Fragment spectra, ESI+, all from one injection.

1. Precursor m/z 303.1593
moz=67.0544, i=187, assignment=C5H7+
moz=79.0543, i=87, assignment=C6H7+
moz=81.0699, i=64, assignment=C6H9+
moz=95.0492, i=1000, assignment=C6H7O+
moz=107.0856, i=138, assignment=C8H11+
moz=113.0598, i=180, assignment=C6H9O2+
moz=139.0390, i=116, assignment=C7H7O3+
moz=155.0339, i=87, assignment=C7H7O4+
moz=165.0547, i=172, assignment=C9H9O3+
moz=191.0704, i=615, assignment=C11H11O3+
moz=191.1065, i=100, assignment=C12H15O2+
moz=231.0653, i=379, assignment=C13H11O4+ loss of C5H12
moz=235.0963, i=129, assignment=C13H15O4+ loss of C5H8
moz=257.0445, i=131
moz=261.1094, i=142
moz=261.1482, i=147, assignment=C16H21O3+ loss of C2H2O
moz=285.1485, i=199, assignment=C18H21O3+ loss of H2O
moz=303.1577, i=550, assignment=precursor
Assignment: The ion is C18H23O4+. Confidence 1.00. Observed at 4.0 min.

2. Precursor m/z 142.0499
moz=53.0389, i=10, assignment=C4H5+ loss of C2H3NO3
moz=55.0182, i=59, assignment=C3H3O+ loss of C3H5NO2
moz=67.0180, i=6
moz=71.0490, i=8, assignment=C4H7O+ loss of C2HNO2
moz=72.0445, i=32, assignment=C3H6NO+ loss of C3H2O2
moz=74.0601, i=27
moz=81.0336, i=8, assignment=C5H5O+ loss of CH3NO2
moz=82.0288, i=7
moz=83.0128, i=15, assignment=C4H3O2+ loss of C2H5NO
moz=96.0444, i=40, assignment=C5H6NO+ loss of CH2O2
moz=97.0285, i=155, assignment=C5H5O2+ loss of CH3NO
moz=100.0394, i=187, assignment=C4H6NO2+ loss of C2H2O
moz=101.0427, i=6
moz=114.0550, i=10, assignment=C5H8NO2+ loss of CO
moz=115.0390, i=119, assignment=C5H7O3+ loss of HCN
moz=124.0394, i=51, assignment=C6H6NO2+ loss of H2O
moz=125.0234, i=93, assignment=C6H5O3+ loss of NH3
moz=142.0500, i=1000, assignment=precursor
Assignment: Likely formula C6H7NO3 ([M+H]+, ion C6H8NO3+). Confidence 0.86. Observed at 3.9 min.
Ranked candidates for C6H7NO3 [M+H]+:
  azepane-2,4,5-trione, O=C1CC(=O)C(=O)CCN1 (0.06)
  4-acetyl-3-hydroxy-1,2-dihydropyrrol-5-one, CC(=O)C1=C(O)CNC1=O (0.04)
  4-hydroxy-6-oxo-2,3-dihydro-1H-pyridine-5-carbaldehyde, O=CC1=C(O)CCNC1=O (0.03)
  3-acetyl-4-hydroxy-1,2-dihydropyrrol-5-one, CC(=O)C1=C(O)C(=O)NC1 (0.03)
  none of these (0.84)

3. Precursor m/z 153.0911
moz=55.0182, i=116, assignment=C3H3O+ loss of C6H10O
moz=79.0543, i=49, assignment=C6H7+ loss of C3H6O2
moz=81.0699, i=24, assignment=C6H9+ loss of C3H4O2
moz=83.0491, i=32, assignment=C5H7O+ loss of C4H6O
moz=91.0542, i=29, assignment=C7H7+ loss of C2H6O2
moz=93.0699, i=133, assignment=C7H9+ loss of C2H4O2
moz=97.0285, i=155, assignment=C5H5O2+ loss of C4H8
moz=107.0856, i=147, assignment=C8H11+ loss of CH2O2
moz=109.0648, i=30, assignment=C7H9O+ loss of C2H4O
moz=110.0602, i=43
moz=111.0442, i=36, assignment=C6H7O2+ loss of C3H6
moz=111.0805, i=407, assignment=C7H11O+ loss of C2H2O
moz=112.0394, i=45
moz=115.0390, i=144
moz=125.0961, i=261, assignment=C8H13O+ loss of CO
moz=135.0805, i=386, assignment=C9H11O+ loss of H2O
moz=136.0840, i=25
moz=153.0910, i=1000, assignment=precursor
Assignment: The ion is C9H13O2+. Confidence 1.00. Observed at 4.1 min.

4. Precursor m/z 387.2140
moz=138.0551, i=21
moz=163.0366, i=13
moz=247.1670, i=487, assignment=C14H24NaO2+
moz=248.1704, i=46
moz=387.2141, i=1000, assignment=precursor
Assignment: Likely formula C21H32O5 ([M+Na]+, ion C21H32NaO5+). Confidence 0.98. Observed at 3.9 min.
Ranked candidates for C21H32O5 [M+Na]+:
  Talarolutin B, CC1CC(=O)C2=C(O1)OC1(C)CCC3C(C)(C)C(O)CC(O)C3(C)C1C2 (0.22)
  Tricycloalternarene 6a, CC(CCC(O)C(C)(C)O)C1=CCC2(C)OC3=C(CC12)C(=O)CCC3O (0.11)
  Tricycloalternarene E, CC(CO)CCCC(C)C1=CCC2(C)OC3=C(CC12O)C(=O)C(O)CC3 (0.11)
  Tricycloalternarene 6b, CC(CCC(O)C(C)(C)O)C1=CCC2(C)OC3=C(CC12)C(=O)C(O)CC3 (0.08)
  none of these (0.48)

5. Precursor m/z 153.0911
moz=55.0182, i=115, assignment=C3H3O+ loss of C6H10O
moz=69.0336, i=22, assignment=C4H5O+ loss of C5H8O
moz=69.0700, i=22, assignment=C5H9+ loss of C4H4O2
moz=79.0543, i=49, assignment=C6H7+ loss of C3H6O2
moz=81.0699, i=23, assignment=C6H9+ loss of C3H4O2
moz=91.0542, i=32, assignment=C7H7+ loss of C2H6O2
moz=93.0699, i=139, assignment=C7H9+ loss of C2H4O2
moz=97.0284, i=182, assignment=C5H5O2+ loss of C4H8
moz=107.0855, i=143, assignment=C8H11+ loss of CH2O2
moz=109.0648, i=30, assignment=C7H9O+ loss of C2H4O
moz=111.0442, i=26, assignment=C6H7O2+ loss of C3H6
moz=111.0805, i=431, assignment=C7H11O+ loss of C2H2O
moz=112.0393, i=36
moz=115.0390, i=107
moz=125.0961, i=278, assignment=C8H13O+ loss of CO
moz=135.0804, i=410, assignment=C9H11O+ loss of H2O
moz=136.0839, i=26
moz=153.0910, i=1000, assignment=precursor
Assignment: The ion is C9H13O2+. Confidence 1.00. Observed at 3.9 min.

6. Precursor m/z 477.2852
moz=85.0649, i=280, assignment=C5H9O+
moz=113.0598, i=236, assignment=C6H9O2+
moz=120.0576, i=273, assignment=C8H8O+•
moz=132.0116, i=211
moz=146.0272, i=196
moz=174.0221, i=604
moz=217.1226, i=207, assignment=C14H17O2+
moz=233.1171, i=263, assignment=C14H17O3+
moz=243.0436, i=507
moz=271.0382, i=334
moz=311.2006, i=193, assignment=C21H27O2+
moz=315.1566, i=204
moz=405.2425, i=277, assignment=C27H33O3+ loss of H8O4
moz=423.2530, i=506, assignment=C27H35O4+ loss of 3 H2O
moz=441.2635, i=1000, assignment=C27H37O5+ loss of 2 H2O
moz=459.1596, i=401
moz=459.2729, i=481, assignment=C27H39O6+ loss of H2O
moz=477.2799, i=659, assignment=precursor
Assignment: The ion is C27H41O7+. Confidence 1.00. Observed at 3.8 min.

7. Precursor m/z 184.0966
moz=72.0808, i=22, assignment=C4H10N+
moz=93.0699, i=24, assignment=C7H9+ loss of C2H5NO3
moz=97.0649, i=42, assignment=C6H9O+ loss of C3H5NO2
moz=111.0441, i=33, assignment=C6H7O2+ loss of C3H7NO
moz=111.0805, i=27, assignment=C7H11O+ loss of C2H3NO2
moz=121.0649, i=35, assignment=C8H9O+ loss of CH5NO2
moz=123.0442, i=41, assignment=C7H7O2+ loss of C2H7NO
moz=124.0757, i=27, assignment=C7H10NO+ loss of C2H4O2
moz=125.0598, i=301, assignment=C7H9O2+ loss of C2H5NO
moz=139.0754, i=414, assignment=C8H11O2+ loss of CH3NO
moz=140.0789, i=23
moz=142.0499, i=55, assignment=C6H8NO3+ loss of C3H6
moz=142.0863, i=32, assignment=C7H12NO2+ loss of C2H2O
moz=157.0860, i=53, assignment=C8H13O3+ loss of HCN
moz=165.0912, i=24
moz=166.0861, i=103, assignment=C9H12NO2+ loss of H2O
moz=167.0703, i=235, assignment=C9H11O3+ loss of NH3
moz=184.0967, i=1000, assignment=precursor
Assignment: Likely formula C9H13NO3 ([M+H]+, ion C9H14NO3+). Confidence 0.92. Observed at 4.0 min.
Ranked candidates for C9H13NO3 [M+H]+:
  3-Aipta, CC(=O)C1=C(O)C(C(C)C)NC1=O (0.15)
  none of these (0.85)

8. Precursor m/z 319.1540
moz=79.0543, i=185, assignment=C6H7+
moz=81.0699, i=99, assignment=C6H9+
moz=105.0699, i=49, assignment=C8H9+
moz=107.0855, i=234, assignment=C8H11+
moz=133.1012, i=89, assignment=C10H13+
moz=153.0182, i=188, assignment=C7H5O4+
moz=155.0339, i=118, assignment=C7H7O4+
moz=161.0961, i=63, assignment=C11H13O+
moz=165.0910, i=71, assignment=C10H13O2+
moz=181.0495, i=142, assignment=C9H9O4+
moz=191.0703, i=78, assignment=C11H11O3+
moz=207.0652, i=147, assignment=C11H11O4+
moz=237.0757, i=58, assignment=C12H13O5+ loss of C6H10
moz=246.0884, i=50, assignment=C14H14O4+•
moz=264.0991, i=65, assignment=C14H16O5+•
moz=301.1433, i=271, assignment=C18H21O4+ loss of H2O
moz=302.1468, i=89
moz=319.1537, i=1000, assignment=precursor
Assignment: The ion is C18H23O5+. Confidence 1.00. Observed at 3.9 min.

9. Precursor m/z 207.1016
moz=81.0335, i=195, assignment=C5H5O+
moz=101.0598, i=194, assignment=C5H9O2+
moz=108.0444, i=301
moz=120.0808, i=162
moz=122.0601, i=114
moz=133.0649, i=372, assignment=C9H9O+ loss of C3H6O2
moz=135.0441, i=1000, assignment=C8H7O2+ loss of C4H8O
moz=137.0598, i=165, assignment=C8H9O2+ loss of C4H6O
moz=147.0806, i=130, assignment=C10H11O+ loss of C2H4O2
moz=151.0754, i=121, assignment=C9H11O2+ loss of C3H4O
moz=161.0961, i=357, assignment=C11H13O+ loss of CH2O2
moz=171.0289, i=123
moz=171.0805, i=110, assignment=C12H11O+ loss of 2 H2O
moz=179.0704, i=721, assignment=C10H11O3+ loss of C2H4
moz=179.1058, i=137, assignment=C11H15O2+ loss of CO
moz=180.1018, i=217
moz=189.0909, i=130, assignment=C12H13O2+ loss of H2O
moz=207.1014, i=289, assignment=precursor
Assignment: Formula only (level 4): ion C12H15O3+; adduct uncertain. Observed at 3.9 min.

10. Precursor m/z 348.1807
moz=79.0543, i=43, assignment=C6H7+
moz=105.0700, i=39, assignment=C8H9+
moz=107.0856, i=97, assignment=C8H11+
moz=112.0393, i=61, assignment=C5H6NO2+
moz=133.1013, i=122, assignment=C10H13+
moz=140.0343, i=60, assignment=C6H6NO3+
moz=154.0499, i=126, assignment=C7H8NO3+
moz=182.0448, i=622, assignment=C8H8NO4+
moz=210.1125, i=49, assignment=C11H16NO3+
moz=236.0919, i=49, assignment=C12H14NO4+
moz=266.1022, i=56, assignment=C13H16NO5+ loss of C6H10
moz=302.1758, i=42, assignment=C18H24NO3+ loss of CH2O2
moz=329.1474, i=48
moz=329.2100, i=36
moz=330.1705, i=482, assignment=C19H24NO4+ loss of H2O
moz=331.1725, i=53
moz=335.1488, i=56
moz=348.1807, i=1000, assignment=precursor
Assignment: The ion is C19H26NO5+. Confidence 1.00. Observed at 3.9 min.

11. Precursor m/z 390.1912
moz=87.0441, i=472, assignment=C4H7O2+
moz=114.0551, i=124, assignment=C5H8NO2+
moz=133.1013, i=90, assignment=C10H13+
moz=140.0344, i=98, assignment=C6H6NO3+
moz=142.0500, i=265, assignment=C6H8NO3+
moz=147.1169, i=76, assignment=C11H15+
moz=149.0235, i=96, assignment=C8H5O3+
moz=156.0656, i=76, assignment=C7H10NO3+
moz=184.0606, i=397, assignment=C8H10NO4+
moz=200.0556, i=71, assignment=C8H10NO5+
moz=206.0449, i=89, assignment=C10H8NO4+
moz=217.1225, i=146, assignment=C14H17O2+
moz=233.1174, i=304, assignment=C14H17O3+
moz=288.1233, i=93, assignment=C16H18NO4+
moz=330.1341, i=292, assignment=C18H20NO5+ loss of C3H8O
moz=372.1806, i=607, assignment=C21H26NO5+ loss of H2O
moz=373.1865, i=94
moz=390.1915, i=1000, assignment=precursor
Assignment: Likely formula C21H27NO6 ([M+H]+, ion C21H28NO6+). Confidence 0.97. Observed at 4.1 min.

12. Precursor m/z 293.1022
moz=197.0598, i=32, assignment=C13H9O2+ loss of C2H8O4
moz=201.0911, i=46, assignment=C13H13O2+ loss of C2H4O4
moz=211.0755, i=27, assignment=C14H11O2+ loss of CH6O4
moz=213.0911, i=37, assignment=C14H13O2+ loss of CH4O4
moz=225.0548, i=31, assignment=C14H9O3+ loss of CH8O3
moz=229.0860, i=197, assignment=C14H13O3+ loss of CH2O2 + H2O
moz=231.1017, i=28, assignment=C14H15O3+ loss of CH2O3
moz=239.0703, i=74, assignment=C15H11O3+ loss of 3 H2O
moz=257.0809, i=1000, assignment=C15H13O4+ loss of 2 H2O
moz=258.0844, i=81
moz=275.0915, i=168, assignment=C15H15O5+ loss of H2O
moz=293.1021, i=33, assignment=precursor
Assignment: Level 2: Altenuene | C15H16O6 | [M+H]+ | COc1cc(O)c2c(c1)C1=CC(O)C(O)CC1(C)OC2=O. Class: Benzopyrans. Observed at 3.9 min.

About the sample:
Organism or sample type: Alternaria
MS platform: Q Exactive
Study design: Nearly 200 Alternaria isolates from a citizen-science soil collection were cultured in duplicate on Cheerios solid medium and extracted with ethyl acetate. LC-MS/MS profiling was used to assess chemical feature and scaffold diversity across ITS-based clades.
Material: fungal culture extract
Extract: ethyl acetate
Method: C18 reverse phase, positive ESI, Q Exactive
Time: 3 weeks
Study: Chemical and Genetic Fungal Diversity
Repository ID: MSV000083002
